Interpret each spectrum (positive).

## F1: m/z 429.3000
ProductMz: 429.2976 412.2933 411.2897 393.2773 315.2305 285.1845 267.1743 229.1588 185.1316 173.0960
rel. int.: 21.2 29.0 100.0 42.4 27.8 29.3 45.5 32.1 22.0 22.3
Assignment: Likely formula C27H40O4 ([M+H]+, ion C27H41O4+). Estimated probability 0.91. Elutes at 7.5 min.
Assigned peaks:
- 173.0960 = C12H13O+
- 229.1588 = C16H21O+
- 267.1743 = C19H23O+
- 285.1845 = C19H25O2+
- 411.2897 = C27H39O3+
- 429.2976 = C27H41O4+ precursor

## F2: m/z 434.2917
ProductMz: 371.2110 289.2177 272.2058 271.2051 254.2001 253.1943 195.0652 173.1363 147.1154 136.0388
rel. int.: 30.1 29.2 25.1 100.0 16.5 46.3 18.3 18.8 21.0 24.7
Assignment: Composition C25H40NO5+; not identified further. Estimated probability 0.97. Elutes at 7.8 min.
Assigned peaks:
- 195.0652 = C10H11O4+
- 253.1943 = C19H25+
- 271.2051 = C19H27O+
- 289.2177 = C19H29O2+

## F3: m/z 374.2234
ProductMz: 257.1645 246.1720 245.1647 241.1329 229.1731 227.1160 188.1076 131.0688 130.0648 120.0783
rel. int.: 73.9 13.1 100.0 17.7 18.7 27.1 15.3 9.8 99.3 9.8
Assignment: Likely formula C24H27N3O ([M+H]+, ion C24H28N3O+). Estimated probability 0.93. Elutes at 7.7 min.
Assigned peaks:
- 130.0648 = C9H8N+
- 188.1076 = C12H14NO+
- 241.1329 = C15H17N2O+
- 245.1647 = C15H21N2O+
- 246.1720 = C15H22N2O+•
- 257.1645 = C16H21N2O+

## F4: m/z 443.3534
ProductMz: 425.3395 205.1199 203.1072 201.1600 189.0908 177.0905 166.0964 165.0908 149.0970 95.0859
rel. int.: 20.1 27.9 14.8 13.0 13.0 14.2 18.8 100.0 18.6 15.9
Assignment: Composition C29H47O3+; not identified further. Estimated probability 0.96. Elutes at 7.6 min.
Assigned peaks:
- 95.0859 = C7H11+
- 149.0970 = C10H13O+
- 165.0908 = C10H13O2+
- 177.0905 = C11H13O2+
- 189.0908 = C12H13O2+
- 203.1072 = C13H15O2+
Candidates, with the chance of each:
- 13'-carboxy-alpha-tocopherol, Cc1c(C)c2c(c(C)c1O)CCC(C)(CCCC(C)CCCC(C)CCCC(C)C(=O)O)O2 as [M+H-H2O]+, p=10%
- CC(C)=CCCC(C)=CCCC(C)=CCCC(C)(O)CCc1c(C)c(O)c(C)c(C)c1O as [M+H]+, p=6%
- something else, p=84%

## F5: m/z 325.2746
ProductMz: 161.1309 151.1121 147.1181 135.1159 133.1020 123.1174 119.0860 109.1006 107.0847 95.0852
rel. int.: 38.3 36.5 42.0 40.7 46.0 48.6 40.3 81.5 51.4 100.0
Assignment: Composition C20H37O3+; not identified further. Estimated probability 0.97. Elutes at 7.7 min.
Assigned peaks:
- 95.0852 = C7H11+
- 107.0847 = C8H11+
- 109.1006 = C8H13+
- 119.0860 = C9H11+
- 123.1174 = C9H15+
- 133.1020 = C10H13+
- 151.1121 = C10H15O+

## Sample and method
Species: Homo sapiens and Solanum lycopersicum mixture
MS platform: maXis
Serum percent: 0
Extract: 70/30 methanol/water, SPE Oasis HLB
Material: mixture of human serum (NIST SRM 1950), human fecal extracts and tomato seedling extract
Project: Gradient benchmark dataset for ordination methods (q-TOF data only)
